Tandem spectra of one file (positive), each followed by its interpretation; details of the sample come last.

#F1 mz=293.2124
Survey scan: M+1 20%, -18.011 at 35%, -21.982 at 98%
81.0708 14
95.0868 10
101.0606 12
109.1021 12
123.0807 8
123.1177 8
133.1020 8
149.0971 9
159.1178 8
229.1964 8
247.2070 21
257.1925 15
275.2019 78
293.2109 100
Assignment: Level 3: related to FA 18:2;O, with -H4 (-4.0313 Da). Ion C18H29O3+, neutral C18H28O3. The link is tentative. Observed at 3.7 min. Collision energy 25.
Peak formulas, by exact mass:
- m/z 81.0708 C6H9+
- m/z 95.0868 C7H11+
- m/z 109.1021 C8H13+
- m/z 123.0807 C8H11O+
- m/z 123.1177 C9H15+
- m/z 133.1020 C10H13+
- m/z 149.0971 C10H13O+
- m/z 159.1178 C12H15+
- m/z 229.1964 C17H25+ (CH2O2 + H2O lost)
- m/z 247.2070 C17H27O+ (CH2O2 lost)
- m/z 257.1925 C18H25O+ (2 H2O lost)
- m/z 275.2019 C18H27O2+ (H2O lost)
- m/z 293.2109 C18H29O3+ (precursor)

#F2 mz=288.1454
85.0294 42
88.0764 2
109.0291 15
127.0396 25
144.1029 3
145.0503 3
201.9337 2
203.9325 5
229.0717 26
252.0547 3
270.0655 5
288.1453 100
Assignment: The ion is C13H22NO6+. Class: Fatty Acyls. Estimated probability 1.00. Observed at 1.1 min. Collision energy 25.
Peak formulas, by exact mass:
- m/z 85.0294 C4H5O2+
- m/z 88.0764 C4H10NO+
- m/z 109.0291 C6H5O2+
- m/z 127.0396 C6H7O3+
- m/z 144.1029 C7H14NO2+
- m/z 145.0503 C6H9O4+
- m/z 229.0717 C10H13O6+ (C3H9N lost)
- m/z 288.1453 C13H22NO6+ (precursor)

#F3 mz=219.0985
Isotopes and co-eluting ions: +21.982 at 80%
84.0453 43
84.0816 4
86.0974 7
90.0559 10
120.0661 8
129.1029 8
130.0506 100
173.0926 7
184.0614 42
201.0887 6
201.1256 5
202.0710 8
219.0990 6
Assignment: Ion C8H15N2O5+, likely [M+H]+ of C8H14N2O5; structure open. Class: Carboxylic acids and derivatives. Estimated probability 0.94. Observed at 0.9 min. Collision energy 25.
Peak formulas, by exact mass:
- m/z 84.0453 C4H6NO+
- m/z 84.0816 C5H10N+
- m/z 86.0974 C5H12N+
- m/z 90.0559 C3H8NO2+
- m/z 120.0661 C4H10NO3+ (C4H5NO2 lost)
- m/z 129.1029 C6H13N2O+ (C2H2O4 lost)
- m/z 130.0506 C5H8NO3+ (C3H7NO2 lost)
- m/z 173.0926 C7H13N2O3+ (CH2O2 lost)
- m/z 184.0614 C8H10NO4+ (H2O + NH3 lost)
- m/z 201.0887 C8H13N2O4+ (H2O lost)
- m/z 219.0990 C8H15N2O5+ (precursor)
Candidates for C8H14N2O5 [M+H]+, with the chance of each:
- N-lactoylglutamine, CC(O)C(=O)NC(CCC(N)=O)C(=O)O 0.40
- Alanine glutamate, CC(N)C(=O)NC(CCC(=O)O)C(=O)O 0.13
- other 0.47

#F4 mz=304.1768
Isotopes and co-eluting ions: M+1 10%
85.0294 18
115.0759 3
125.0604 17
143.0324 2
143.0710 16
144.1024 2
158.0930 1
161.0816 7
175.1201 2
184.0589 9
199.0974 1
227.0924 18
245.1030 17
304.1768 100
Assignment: CAR 7:1;O2, C14H25NO6, [M+H]+; acylcarnitine by its class-specific fragments. The places of the oxygens and of any double bond are not determined. Observed at 1.0 min. Collision energy 25.
Peak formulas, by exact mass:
- m/z 85.0294 C4H5O2+
- m/z 115.0759 C6H11O2+
- m/z 125.0604 C7H9O2+
- m/z 143.0710 C7H11O3+
- m/z 144.1024 C7H14NO2+
- m/z 161.0816 C7H13O4+
- m/z 199.0974 C10H15O4+
- m/z 227.0924 C11H15O5+ (C3H11NO lost)
- m/z 245.1030 C11H17O6+ (C3H9N lost)
- m/z 304.1768 C14H26NO6+ (precursor)

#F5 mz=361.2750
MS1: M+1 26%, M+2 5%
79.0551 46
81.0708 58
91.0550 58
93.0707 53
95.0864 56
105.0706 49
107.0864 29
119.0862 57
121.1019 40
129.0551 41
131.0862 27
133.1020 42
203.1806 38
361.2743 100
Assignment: *OCC1CO1 with * = one 20:4 acyl chain, C23H36O3, [M+H]+ (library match). Observed at 1.4 min. Collision energy 25.
Peak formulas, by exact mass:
- m/z 79.0551 C6H7+
- m/z 81.0708 C6H9+
- m/z 91.0550 C7H7+
- m/z 93.0707 C7H9+
- m/z 95.0864 C7H11+
- m/z 105.0706 C8H9+
- m/z 107.0864 C8H11+
- m/z 119.0862 C9H11+
- m/z 121.1019 C9H13+
- m/z 129.0551 C6H9O3+
- m/z 131.0862 C10H11+
- m/z 133.1020 C10H13+
- m/z 203.1806 C15H23+
- m/z 361.2743 C23H37O3+ (precursor)

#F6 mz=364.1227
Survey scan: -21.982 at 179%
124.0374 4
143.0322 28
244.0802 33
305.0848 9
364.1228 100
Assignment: Ion C12H23NNaO10+, likely [M+Na]+ of C12H23NO10; structure open. Estimated probability 0.99. Observed at 0.9 min. Collision energy 25.
Peak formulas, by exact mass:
- m/z 124.0374 C4H7NNaO2+
- m/z 143.0322 C4H8NaO4+
- m/z 364.1228 C12H23NNaO10+ (precursor)

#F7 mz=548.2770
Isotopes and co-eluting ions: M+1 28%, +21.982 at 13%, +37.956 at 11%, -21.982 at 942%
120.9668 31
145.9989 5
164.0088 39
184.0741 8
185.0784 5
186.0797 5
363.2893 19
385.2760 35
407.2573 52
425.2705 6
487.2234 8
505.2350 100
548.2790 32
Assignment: The ion is C27H44NNaO7P+. Class: Glycerophospholipids. Estimated probability 0.98. Observed at 1.6 min. Collision energy 25.
Peak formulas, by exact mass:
- m/z 145.9989 C2H6NNaO3P+
- m/z 164.0088 C2H8NNaO4P+
- m/z 363.2893 C21H40NaO3+
- m/z 505.2350 C25H39NaO7P+ (C2H5N lost)
- m/z 548.2790 C27H44NNaO7P+ (precursor)

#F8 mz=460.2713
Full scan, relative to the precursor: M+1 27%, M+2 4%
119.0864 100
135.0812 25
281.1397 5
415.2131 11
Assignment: Level 4: C26H38NO6+. Observed at 1.2 min. Collision energy 25.
Peak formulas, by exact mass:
- m/z 119.0864 C9H11+
- m/z 135.0812 C9H11O+
- m/z 281.1397 C15H21O5+

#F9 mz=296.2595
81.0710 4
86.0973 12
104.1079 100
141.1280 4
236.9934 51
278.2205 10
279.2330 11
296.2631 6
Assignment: The ion is C18H34NO2+. Estimated probability 0.97. Observed at 1.5 min. Collision energy 25.
Peak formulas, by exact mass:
- m/z 81.0710 C6H9+
- m/z 141.1280 C9H17O+
- m/z 296.2631 C18H34NO2+ (precursor)

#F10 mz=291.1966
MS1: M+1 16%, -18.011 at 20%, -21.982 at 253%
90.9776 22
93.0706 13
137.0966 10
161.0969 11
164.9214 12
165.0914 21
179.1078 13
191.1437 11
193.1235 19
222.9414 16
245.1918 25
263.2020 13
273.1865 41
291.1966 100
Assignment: The ion is C18H27O3+. Estimated probability 0.98. Observed at 0.3 min. Collision energy 25.
Peak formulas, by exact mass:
- m/z 93.0706 C7H9+
- m/z 137.0966 C9H13O+
- m/z 161.0969 C11H13O+
- m/z 165.0914 C10H13O2+
- m/z 179.1078 C11H15O2+
- m/z 191.1437 C13H19O+
- m/z 193.1235 C12H17O2+ (C6H10O lost)
- m/z 245.1918 C17H25O+ (CH2O2 lost)
- m/z 263.2020 C17H27O2+ (CO lost)
- m/z 273.1865 C18H25O2+ (H2O lost)
- m/z 291.1966 C18H27O3+ (precursor)

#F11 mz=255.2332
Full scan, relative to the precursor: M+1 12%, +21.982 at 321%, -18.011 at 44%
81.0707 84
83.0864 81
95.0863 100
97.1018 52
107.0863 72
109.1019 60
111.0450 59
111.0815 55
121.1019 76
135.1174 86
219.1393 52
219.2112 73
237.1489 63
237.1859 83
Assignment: The ion is C16H31O2+. Estimated probability 1.00. Observed at 4.0 min. Collision energy 25.
Peak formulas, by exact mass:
- m/z 81.0707 C6H9+
- m/z 83.0864 C6H11+
- m/z 95.0863 C7H11+
- m/z 97.1018 C7H13+
- m/z 107.0863 C8H11+
- m/z 109.1019 C8H13+
- m/z 111.0815 C7H11O+
- m/z 121.1019 C9H13+
- m/z 135.1174 C10H15+

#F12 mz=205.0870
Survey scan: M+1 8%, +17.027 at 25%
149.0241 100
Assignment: The ion is C12H13O3+. Estimated probability 0.92. Observed at 0.8 min. Collision energy 25.
Peak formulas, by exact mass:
- m/z 149.0241 C8H5O3+ (C4H8 lost)
Candidates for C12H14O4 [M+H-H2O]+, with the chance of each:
- Diethyl phthalate, CCOC(=O)c1ccccc1C(=O)OCC 0.27
- other 0.73

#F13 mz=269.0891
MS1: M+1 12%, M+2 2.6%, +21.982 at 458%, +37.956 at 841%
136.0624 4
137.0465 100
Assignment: Best structure, with high confidence: Inosine, O=c1nc[nH]c2c1ncn2C1OC(CO)C(O)C1O (C10H12N4O5, [M+H]+). Class: Purine nucleosides. Estimated probability 0.91. Observed at 0.9 min. Collision energy 25.
Peak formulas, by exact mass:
- m/z 136.0624 C4H10NO4+
- m/z 137.0465 C5H5N4O+ (piece *n1cnc2c(=O)nc[nH]c21)
Candidates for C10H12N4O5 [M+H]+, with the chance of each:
- Inosine, O=c1nc[nH]c2c1ncn2C1OC(CO)C(O)C1O 0.91
- other 0.09

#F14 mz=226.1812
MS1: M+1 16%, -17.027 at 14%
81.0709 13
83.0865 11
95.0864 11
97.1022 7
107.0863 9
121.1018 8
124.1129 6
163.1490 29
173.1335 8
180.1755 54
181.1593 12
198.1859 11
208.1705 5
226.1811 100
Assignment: The ion is C13H24NO2+. Estimated probability 1.00. Observed at 1.1 min. Collision energy 25.
Peak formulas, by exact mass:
- m/z 81.0709 C6H9+
- m/z 83.0865 C6H11+
- m/z 95.0864 C7H11+
- m/z 97.1022 C7H13+
- m/z 107.0863 C8H11+
- m/z 121.1018 C9H13+
- m/z 124.1129 C8H14N+
- m/z 163.1490 C12H19+ (CH5NO2 lost)
- m/z 173.1335 C13H17+ (2 H2O + NH3 lost)
- m/z 180.1755 C12H22N+ (CH2O2 lost)
- m/z 181.1593 C12H21O+ (CH3NO lost)
- m/z 198.1859 C12H24NO+ (CO lost)
- m/z 208.1705 C13H22NO+ (H2O lost)
- m/z 226.1811 C13H24NO2+ (precursor)

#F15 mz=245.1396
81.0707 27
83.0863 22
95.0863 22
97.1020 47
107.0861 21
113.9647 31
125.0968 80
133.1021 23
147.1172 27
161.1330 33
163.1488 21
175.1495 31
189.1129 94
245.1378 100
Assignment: The ion is C12H21O5+. Estimated probability 0.98. Observed at 2.5 min. Collision energy 25.
Peak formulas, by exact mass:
- m/z 81.0707 C6H9+
- m/z 83.0863 C6H11+
- m/z 95.0863 C7H11+
- m/z 97.1020 C7H13+
- m/z 107.0861 C8H11+
- m/z 125.0968 C8H13O+
- m/z 133.1021 C10H13+
- m/z 147.1172 C11H15+ (CH6O5 lost)
- m/z 189.1129 C9H17O4+ (C3H4O lost)
- m/z 245.1378 C12H21O5+ (precursor)

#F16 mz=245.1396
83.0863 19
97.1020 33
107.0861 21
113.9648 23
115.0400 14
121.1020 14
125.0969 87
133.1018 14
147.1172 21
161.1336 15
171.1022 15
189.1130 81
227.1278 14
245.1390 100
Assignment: The ion is C12H21O5+. Estimated probability 0.98. Observed at 0.2 min. Collision energy 25.
Peak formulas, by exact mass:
- m/z 83.0863 C6H11+
- m/z 97.1020 C7H13+
- m/z 107.0861 C8H11+
- m/z 115.0400 C5H7O3+
- m/z 121.1020 C9H13+
- m/z 125.0969 C8H13O+
- m/z 133.1018 C10H13+
- m/z 147.1172 C11H15+ (CH6O5 lost)
- m/z 171.1022 C9H15O3+ (C3H6O2 lost)
- m/z 189.1130 C9H17O4+ (C3H4O lost)
- m/z 245.1390 C12H21O5+ (precursor)

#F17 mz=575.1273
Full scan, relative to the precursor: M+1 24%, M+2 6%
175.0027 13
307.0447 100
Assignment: The ion is C20H24KN8O10+. This ion alone may not settle the call. Estimated probability 0.93. Observed at 1.0 min. Collision energy 25.

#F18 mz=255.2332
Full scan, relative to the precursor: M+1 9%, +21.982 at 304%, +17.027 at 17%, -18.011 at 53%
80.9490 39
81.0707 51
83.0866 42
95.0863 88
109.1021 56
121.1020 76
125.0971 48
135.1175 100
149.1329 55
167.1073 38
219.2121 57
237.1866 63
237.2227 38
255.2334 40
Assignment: The ion is C16H31O2+. Estimated probability 1.00. Observed at 2.8 min. Collision energy 25.
Peak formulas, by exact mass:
- m/z 81.0707 C6H9+
- m/z 83.0866 C6H11+
- m/z 95.0863 C7H11+
- m/z 109.1021 C8H13+
- m/z 121.1020 C9H13+
- m/z 125.0971 C8H13O+
- m/z 135.1175 C10H15+
- m/z 219.2121 C16H27+ (2 H2O lost)
- m/z 237.2227 C16H29O+ (H2O lost)
- m/z 255.2334 C16H31O2+ (precursor)

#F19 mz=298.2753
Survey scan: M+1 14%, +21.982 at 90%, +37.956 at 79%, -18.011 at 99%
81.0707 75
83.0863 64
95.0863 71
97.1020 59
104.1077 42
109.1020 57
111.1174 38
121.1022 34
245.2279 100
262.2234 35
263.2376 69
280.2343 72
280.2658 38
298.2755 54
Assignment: The ion is C18H36NO2+. Class: Fatty Acyls. Estimated probability 1.00. Observed at 1.8 min. Collision energy 25.
Peak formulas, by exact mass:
- m/z 81.0707 C6H9+
- m/z 83.0863 C6H11+
- m/z 95.0863 C7H11+
- m/z 97.1020 C7H13+
- m/z 104.1077 C5H14NO+
- m/z 109.1020 C8H13+
- m/z 111.1174 C8H15+
- m/z 121.1022 C9H13+
- m/z 245.2279 C18H29+ (2 H2O + NH3 lost)
- m/z 280.2658 C18H34NO+ (H2O lost)
- m/z 298.2755 C18H36NO2+ (precursor)
Candidates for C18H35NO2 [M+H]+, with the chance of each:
- CCCCCCCCCC(=O)CCCCCCCC(N)=O (in silico) 0.17
- 8-(3-octyloxiran-2-yl)octanamide, CCCCCCCCC1OC1CCCCCCCC(N)=O 0.04
- other 0.79

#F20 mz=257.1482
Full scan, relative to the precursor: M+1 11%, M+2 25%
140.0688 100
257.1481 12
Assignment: The ion is C10H22N2NaO4+. This ion alone may not settle the call. Estimated probability 0.93. Observed at 1.0 min. Collision energy 25.
Peak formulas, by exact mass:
- m/z 140.0688 C5H11NNaO2+
- m/z 257.1481 C10H22N2NaO4+ (precursor)

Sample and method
Species: Mus musculus
Acquired on: Thermo Q Exactive Plus Orbitrap
Time: 16 weeks
Genotype: wild type
Treatment: high-fat diet
Material: liver
Method: positive mode, reversed phase C18
Sample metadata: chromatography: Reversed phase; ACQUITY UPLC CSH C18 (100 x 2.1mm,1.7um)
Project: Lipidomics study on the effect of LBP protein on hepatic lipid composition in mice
